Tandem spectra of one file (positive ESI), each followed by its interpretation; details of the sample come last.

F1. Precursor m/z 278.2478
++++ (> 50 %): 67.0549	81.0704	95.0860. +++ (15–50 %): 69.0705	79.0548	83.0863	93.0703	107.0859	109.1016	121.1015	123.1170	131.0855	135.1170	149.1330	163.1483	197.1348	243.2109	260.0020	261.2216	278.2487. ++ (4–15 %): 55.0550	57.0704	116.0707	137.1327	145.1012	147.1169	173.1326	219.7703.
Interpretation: The ion is C18H32NO+. Observed at 7.3 min.
Peaks: 278.2487 C18H32NO+ precursor; 261.2216 C18H29O+ (NH3 lost); 243.2109 C18H27+ (H2O + NH3 lost); 163.1483 C12H19+; 149.1330 C11H17+; 147.1169 C11H15+; 145.1012 C11H13+; 137.1327 C10H17+; 135.1170 C10H15+; 131.0855 C10H11+; 123.1170 C9H15+; 121.1015 C9H13+; 109.1016 C8H13+; 107.0859 C8H11+; 95.0860 C7H11+; 93.0703 C7H9+; 83.0863 C6H11+; 81.0704 C6H9+; 79.0548 C6H7+; 69.0705 C5H9+; 67.0549 C5H7+; 57.0704 C4H9+; 55.0550 C4H7+

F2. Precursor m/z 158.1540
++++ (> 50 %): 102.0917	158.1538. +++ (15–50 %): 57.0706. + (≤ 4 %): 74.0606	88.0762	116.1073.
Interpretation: C9H20NO+; most likely C9H19NO as [M+H]+. No structure assigned. Observed at 7.2 min.
Peaks: 158.1538 C9H20NO+ precursor; 102.0917 C5H12NO+ (C4H8 lost); 57.0706 C4H9+

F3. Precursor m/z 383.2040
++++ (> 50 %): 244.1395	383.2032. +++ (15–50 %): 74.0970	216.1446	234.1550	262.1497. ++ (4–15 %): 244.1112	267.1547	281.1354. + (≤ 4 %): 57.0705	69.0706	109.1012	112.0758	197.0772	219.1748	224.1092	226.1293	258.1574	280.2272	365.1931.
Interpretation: Not annotated. Observed at 7.3 min.

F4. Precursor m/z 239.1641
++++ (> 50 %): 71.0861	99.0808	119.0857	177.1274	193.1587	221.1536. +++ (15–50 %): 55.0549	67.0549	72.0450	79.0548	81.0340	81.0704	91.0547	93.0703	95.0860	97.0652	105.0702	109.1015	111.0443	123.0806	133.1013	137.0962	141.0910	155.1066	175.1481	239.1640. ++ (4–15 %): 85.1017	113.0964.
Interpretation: The ion is C14H23O3+. Observed at 7.2 min.
Peaks: 239.1640 C14H23O3+ precursor; 221.1536 C14H21O2+ (H2O lost); 193.1587 C13H21O+ (CH2O2 lost); 177.1274 C12H17O+ (C2H6O2 lost); 175.1481 C13H19+ (CH2O2 + H2O lost); 155.1066 C9H15O2+ (C5H8O lost); 141.0910 C8H13O2+ (C6H10O lost); 137.0962 C9H13O+; 133.1013 C10H13+; 123.0806 C8H11O+; 119.0857 C9H11+; 113.0964 C7H13O+; 111.0443 C6H7O2+; 109.1015 C8H13+; 105.0702 C8H9+; 99.0808 C6H11O+; 97.0652 C6H9O+; 95.0860 C7H11+; 93.0703 C7H9+; 91.0547 C7H7+; 85.1017 C6H13+; 81.0704 C6H9+; 81.0340 C5H5O+; 79.0548 C6H7+; 71.0861 C5H11+; 67.0549 C5H7+; 55.0549 C4H7+

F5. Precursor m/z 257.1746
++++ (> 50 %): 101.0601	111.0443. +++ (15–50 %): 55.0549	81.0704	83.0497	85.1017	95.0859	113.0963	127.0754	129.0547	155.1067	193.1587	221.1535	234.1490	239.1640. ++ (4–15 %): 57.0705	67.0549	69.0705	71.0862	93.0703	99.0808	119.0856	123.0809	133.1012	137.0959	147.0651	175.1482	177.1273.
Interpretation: The ion is C14H25O4+. Observed at 7.2 min.
Peaks: 239.1640 C14H23O3+ (H2O lost); 221.1535 C14H21O2+ (2 H2O lost); 193.1587 C13H21O+ (CH2O2 + H2O lost); 177.1273 C12H17O+ (C2H8O3 lost); 175.1482 C13H19+ (CH6O4 lost); 155.1067 C9H15O2+; 147.0651 C6H11O4+; 137.0959 C9H13O+; 133.1012 C10H13+; 129.0547 C6H9O3+; 127.0754 C7H11O2+; 123.0809 C8H11O+; 119.0856 C9H11+; 113.0963 C7H13O+; 111.0443 C6H7O2+; 101.0601 C5H9O2+; 99.0808 C6H11O+; 95.0859 C7H11+; 93.0703 C7H9+; 85.1017 C6H13+; 83.0497 C5H7O+; 81.0704 C6H9+; 71.0862 C5H11+; 69.0705 C5H9+; 67.0549 C5H7+; 57.0705 C4H9+; 55.0549 C4H7+

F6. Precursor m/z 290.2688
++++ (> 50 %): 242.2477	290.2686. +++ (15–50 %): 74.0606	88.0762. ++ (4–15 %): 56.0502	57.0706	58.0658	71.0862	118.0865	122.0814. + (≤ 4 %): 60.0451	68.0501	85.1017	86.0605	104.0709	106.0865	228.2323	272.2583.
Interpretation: C16H36NO3+; most likely C16H35NO3 as [M+H]+. No structure assigned. Class: Organonitrogen compounds. Observed at 7.3 min.
Peaks: 290.2686 C16H36NO3+ precursor; 242.2477 C15H32NO+ (CH4O2 lost); 122.0814 C4H12NO3+; 118.0865 C5H12NO2+; 88.0762 C4H10NO+; 74.0606 C3H8NO+; 71.0862 C5H11+; 58.0658 C3H8N+; 57.0706 C4H9+; 56.0502 C3H6N+
Possible structures for C16H35NO3 [M+H]+ (probability): N,N-bis(2-hydroxyethyl)dodecan-1-amine oxide, CCCCCCCCCCCC[N+]([O-])(CCO)CCO 0.49; none of these 0.51

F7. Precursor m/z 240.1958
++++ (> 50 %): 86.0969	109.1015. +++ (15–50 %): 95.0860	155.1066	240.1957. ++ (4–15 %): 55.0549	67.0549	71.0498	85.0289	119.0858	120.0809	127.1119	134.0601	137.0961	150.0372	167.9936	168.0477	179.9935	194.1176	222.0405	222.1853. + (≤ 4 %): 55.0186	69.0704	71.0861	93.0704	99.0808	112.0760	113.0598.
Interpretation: The ion is C14H26NO2+. Observed at 7.3 min.
Peaks: 240.1957 C14H26NO2+ precursor; 222.1853 C14H24NO+ (H2O lost); 155.1066 C9H15O2+ (C5H11N lost); 137.0961 C9H13O+; 127.1119 C8H15O+; 120.0809 C8H10N+; 119.0858 C9H11+; 109.1015 C8H13+; 95.0860 C7H11+; 86.0969 C5H12N+; 85.0289 C4H5O2+; 71.0498 C4H7O+; 67.0549 C5H7+; 55.0549 C4H7+

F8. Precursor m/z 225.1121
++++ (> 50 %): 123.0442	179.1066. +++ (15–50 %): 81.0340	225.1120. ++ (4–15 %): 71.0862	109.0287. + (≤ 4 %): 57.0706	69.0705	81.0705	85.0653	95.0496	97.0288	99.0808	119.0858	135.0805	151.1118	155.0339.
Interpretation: C12H17O4+; most likely C12H16O4 as [M+H]+. No structure assigned. Observed at 7.2 min.
Peaks: 225.1120 C12H17O4+ precursor; 179.1066 C11H15O2+ (CH2O2 lost); 123.0442 C7H7O2+; 109.0287 C6H5O2+; 81.0340 C5H5O+; 71.0862 C5H11+

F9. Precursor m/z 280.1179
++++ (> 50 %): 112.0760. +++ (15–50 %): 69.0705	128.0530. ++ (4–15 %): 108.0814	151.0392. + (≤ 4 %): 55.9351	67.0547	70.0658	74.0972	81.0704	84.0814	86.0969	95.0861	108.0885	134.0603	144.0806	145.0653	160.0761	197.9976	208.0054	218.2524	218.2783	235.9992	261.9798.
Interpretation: C14H18NO5+; most likely C14H17NO5 as [M+H]+. No structure assigned. Observed at 7.2 min.
Peaks: 151.0392 C8H7O3+; 112.0760 C6H10NO+; 108.0814 C7H10N+; 69.0705 C5H9+

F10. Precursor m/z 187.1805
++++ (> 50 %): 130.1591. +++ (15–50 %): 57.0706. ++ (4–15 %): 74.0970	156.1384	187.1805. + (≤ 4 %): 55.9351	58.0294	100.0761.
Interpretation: C10H23N2O+; most likely C10H22N2O as [M+H]+. No structure assigned. Observed at 7.2 min.
Peaks: 187.1805 C10H23N2O+ precursor; 156.1384 C9H18NO+ (CH5N lost); 130.1591 C8H20N+ (C2H3NO lost); 74.0970 C4H12N+; 57.0706 C4H9+
Possible structures for C10H22N2O [M+H]+ (probability): 1,1-dibutyl-3-methylurea, CCCCN(CCCC)C(=O)NC 0.31; none of these 0.69

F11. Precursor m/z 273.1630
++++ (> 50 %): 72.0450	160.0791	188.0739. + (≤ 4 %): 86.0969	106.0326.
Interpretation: Not annotated. Observed at 7.4 min.

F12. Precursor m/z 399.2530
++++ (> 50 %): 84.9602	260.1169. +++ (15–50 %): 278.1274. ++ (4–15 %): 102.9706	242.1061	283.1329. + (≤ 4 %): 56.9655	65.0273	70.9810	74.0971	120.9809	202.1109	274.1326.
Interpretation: No confident match or formula. Observed at 7.3 min.

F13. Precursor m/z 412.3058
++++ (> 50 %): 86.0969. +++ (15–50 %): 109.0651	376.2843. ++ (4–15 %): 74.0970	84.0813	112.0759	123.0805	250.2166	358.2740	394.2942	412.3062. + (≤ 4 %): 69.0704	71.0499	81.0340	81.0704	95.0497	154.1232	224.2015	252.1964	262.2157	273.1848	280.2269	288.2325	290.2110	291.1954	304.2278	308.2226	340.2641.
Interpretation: C23H42NO5+; most likely C23H41NO5 as [M+H]+. No structure assigned. Observed at 7.2 min.
Peaks: 412.3062 C23H42NO5+ precursor; 250.2166 C16H28NO+; 123.0805 C8H11O+; 112.0759 C6H10NO+; 109.0651 C7H9O+; 86.0969 C5H12N+; 84.0813 C5H10N+; 74.0970 C4H12N+

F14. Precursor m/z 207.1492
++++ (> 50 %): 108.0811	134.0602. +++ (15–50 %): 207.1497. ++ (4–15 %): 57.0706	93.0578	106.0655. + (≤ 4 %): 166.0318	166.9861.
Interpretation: C12H19N2O+; most likely C12H18N2O as [M+H]+. No structure assigned. Class: Benzene and substituted derivatives. Observed at 7.1 min.
Peaks: 207.1497 C12H19N2O+ precursor; 134.0602 C8H8NO+ (C4H11N lost); 108.0811 C7H10N+ (C5H9NO lost); 106.0655 C7H8N+; 93.0578 C6H7N+•; 57.0706 C4H9+
Possible structures for C12H18N2O [M+H]+ (probability): 1-methyl-3-(2-methylpropyl)-1-phenylurea, CC(C)CNC(=O)N(C)c1ccccc1 0.07; 3-butyl-1-methyl-1-phenylurea, CCCCNC(=O)N(C)c1ccccc1 0.06; none of these 0.87

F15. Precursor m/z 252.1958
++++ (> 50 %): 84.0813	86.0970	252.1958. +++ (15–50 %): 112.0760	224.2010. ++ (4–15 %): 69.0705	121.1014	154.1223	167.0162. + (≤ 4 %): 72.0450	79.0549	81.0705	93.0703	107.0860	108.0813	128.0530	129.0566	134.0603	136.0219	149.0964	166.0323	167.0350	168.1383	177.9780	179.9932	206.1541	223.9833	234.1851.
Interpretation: The ion is C15H26NO2+. Observed at 7.3 min.
Peaks: 252.1958 C15H26NO2+ precursor; 224.2010 C14H26NO+ (CO lost); 154.1223 C9H16NO+ (C6H10O lost); 121.1014 C9H13+; 112.0760 C6H10NO+; 86.0970 C5H12N+; 84.0813 C5H10N+; 69.0705 C5H9+

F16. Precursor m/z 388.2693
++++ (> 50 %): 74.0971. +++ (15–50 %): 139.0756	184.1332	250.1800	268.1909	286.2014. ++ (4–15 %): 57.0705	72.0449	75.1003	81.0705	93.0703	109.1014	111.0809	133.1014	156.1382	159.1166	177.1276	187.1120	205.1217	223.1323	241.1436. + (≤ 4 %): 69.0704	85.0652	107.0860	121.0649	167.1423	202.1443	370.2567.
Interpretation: C20H38NO6+; most likely C20H37NO6 as [M+H]+. No structure assigned. Observed at 7.3 min.
Peaks: 286.2014 C15H28NO4+; 268.1909 C15H26NO3+; 241.1436 C13H21O4+; 187.1120 C13H15O+; 184.1332 C10H18NO2+; 177.1276 C12H17O+; 159.1166 C12H15+; 156.1382 C9H18NO+; 139.0756 C8H11O2+; 133.1014 C10H13+; 111.0809 C7H11O+; 109.1014 C8H13+; 93.0703 C7H9+; 81.0705 C6H9+; 74.0971 C4H12N+; 72.0449 C3H6NO+; 57.0705 C4H9+

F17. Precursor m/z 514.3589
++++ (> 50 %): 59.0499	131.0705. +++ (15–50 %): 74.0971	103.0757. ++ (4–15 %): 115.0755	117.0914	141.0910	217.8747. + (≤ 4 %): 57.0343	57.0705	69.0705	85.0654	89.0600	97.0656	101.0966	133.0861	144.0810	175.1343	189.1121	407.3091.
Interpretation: C24H52NO10+; most likely C24H48O10 as [M+NH4]+. No structure assigned. Observed at 7.2 min.
Peaks: 141.0910 C8H13O2+; 131.0705 C6H11O3+; 117.0914 C6H13O2+; 115.0755 C6H11O2+; 103.0757 C5H11O2+; 59.0499 C3H7O+
Possible structures for C24H48O10 [M+NH4]+ (probability): CC(O)COC(C)COC(C)COC(C)COC(C)COC(C)COC(C)COC(C)C(=O)O (in silico) 0.16; CC(O)COC(C)COC(C)COC(C)C(=O)OC(C)COC(C)COC(C)COC(C)CO 0.08; CC(O)COC(C)COC(C)COC(C)COC(C)COC(C)COC(C)COCCC(=O)O 0.04; none of these 0.72

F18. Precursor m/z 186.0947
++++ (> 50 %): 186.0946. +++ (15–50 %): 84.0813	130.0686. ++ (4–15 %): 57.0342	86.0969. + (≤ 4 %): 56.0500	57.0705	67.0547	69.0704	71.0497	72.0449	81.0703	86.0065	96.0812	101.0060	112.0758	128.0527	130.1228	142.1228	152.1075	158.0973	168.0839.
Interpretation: The ion is C9H16NOS+. Observed at 7.3 min.
Peaks: 186.0946 C9H16NOS+ precursor; 142.1228 C8H16NO+ (CS lost); 130.0686 C6H12NS+ (C3H4O lost); 112.0758 C6H10NO+ (C3H6S lost); 96.0812 C6H10N+ (C3H6OS lost); 86.0969 C5H12N+ (C4H4OS lost); 84.0813 C5H10N+; 81.0703 C6H9+; 69.0704 C5H9+; 57.0705 C4H9+; 57.0342 C3H5O+

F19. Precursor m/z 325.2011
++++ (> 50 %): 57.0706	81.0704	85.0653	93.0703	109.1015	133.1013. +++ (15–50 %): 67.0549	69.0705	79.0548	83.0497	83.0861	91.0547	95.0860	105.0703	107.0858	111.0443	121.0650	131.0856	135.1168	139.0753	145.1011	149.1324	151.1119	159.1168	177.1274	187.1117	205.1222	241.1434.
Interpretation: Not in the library, but it fragments like Sterebin A (CC(=O)C=CC1C(C)(O)C(O)C(O)C2C(C)(C)CCCC21C) offset by +13.9793 = +O -H2. So [M+H]+ of C18H28O5. Treat the relationship as a lead only. Observed at 7.2 min.
Peaks: 159.1168 C12H15+; 145.1011 C11H13+; 139.0753 C8H11O2+; 135.1168 C10H15+; 133.1013 C10H13+; 131.0856 C10H11+; 121.0650 C8H9O+; 111.0443 C6H7O2+; 109.1015 C8H13+; 107.0858 C8H11+; 105.0703 C8H9+; 95.0860 C7H11+; 93.0703 C7H9+; 91.0547 C7H7+; 85.0653 C5H9O+; 83.0861 C6H11+; 83.0497 C5H7O+; 81.0704 C6H9+; 79.0548 C6H7+; 69.0705 C5H9+; 67.0549 C5H7+; 57.0706 C4H9+

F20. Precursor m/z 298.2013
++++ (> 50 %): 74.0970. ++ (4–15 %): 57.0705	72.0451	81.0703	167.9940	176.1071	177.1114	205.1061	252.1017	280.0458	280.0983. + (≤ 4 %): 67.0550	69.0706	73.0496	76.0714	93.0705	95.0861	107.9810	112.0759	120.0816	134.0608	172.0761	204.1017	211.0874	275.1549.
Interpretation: The ion is C16H28NO4+. Observed at 7.2 min.
Peaks: 81.0703 C6H9+; 74.0970 C4H12N+; 72.0451 C3H6NO+; 57.0705 C4H9+

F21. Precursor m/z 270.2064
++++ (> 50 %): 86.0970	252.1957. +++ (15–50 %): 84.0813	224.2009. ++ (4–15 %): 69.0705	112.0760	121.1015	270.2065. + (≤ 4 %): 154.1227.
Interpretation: C15H28NO3+; most likely C15H27NO3 as [M+H]+. No structure assigned. Class: Fatty Acyls. Observed at 7.3 min.
Peaks: 270.2065 C15H28NO3+ precursor; 252.1957 C15H26NO2+ (H2O lost); 224.2009 C14H26NO+ (CH2O2 lost); 121.1015 C9H13+; 112.0760 C6H10NO+; 86.0970 C5H12N+; 84.0813 C5H10N+; 69.0705 C5H9+
Possible structures for C15H27NO3 [M+H]+ (probability): 10-oxo-10-piperidin-1-yldecanoic acid, O=C(O)CCCCCCCCC(=O)N1CCCCC1 (in silico) 0.21; none of these 0.79

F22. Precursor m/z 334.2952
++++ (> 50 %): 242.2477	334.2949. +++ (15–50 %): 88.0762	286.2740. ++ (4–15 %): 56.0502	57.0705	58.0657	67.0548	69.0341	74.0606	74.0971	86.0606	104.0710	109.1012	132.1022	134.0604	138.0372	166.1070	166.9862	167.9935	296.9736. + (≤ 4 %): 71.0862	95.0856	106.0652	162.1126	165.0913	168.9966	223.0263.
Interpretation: The ion is C18H40NO4+. Observed at 7.3 min.
Peaks: 334.2949 C18H40NO4+ precursor; 286.2740 C17H36NO2+ (CH4O2 lost); 242.2477 C15H32NO+ (C3H8O3 lost); 166.1070 C6H16NO4+; 162.1126 C7H16NO3+; 132.1022 C6H14NO2+; 109.1012 C8H13+; 106.0652 C7H8N+; 104.0710 C4H10NO2+; 95.0856 C7H11+; 88.0762 C4H10NO+; 86.0606 C4H8NO+; 74.0971 C4H12N+; 74.0606 C3H8NO+; 71.0862 C5H11+; 69.0341 C4H5O+; 67.0548 C5H7+; 58.0657 C3H8N+; 57.0705 C4H9+; 56.0502 C3H6N+
Possible structures (probability): CCCCCCCCCCCC[N+](CO)(CCO)CC(O)CO as [M]+ (in silico) 0.09; CCCCCCCCCCCC[N+](CCO)(CCO)CC(O)O as [M]+ (in silico) 0.04; 3-[2,3-dihydroxypropyl(dodecyl)amino]propane-1,2-diol, CCCCCCCCCCCCN(CC(O)CO)CC(O)CO as [M+H]+ 0.03; none of these 0.84

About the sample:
Instrument: Q Exactive HF
Preparation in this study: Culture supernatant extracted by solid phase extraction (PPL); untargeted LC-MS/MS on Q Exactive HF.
Material: culture supernatant
Extract: solid phase extraction (PPL)
Study: Iron Oxidizing Bacteria Exo-Metabolomics
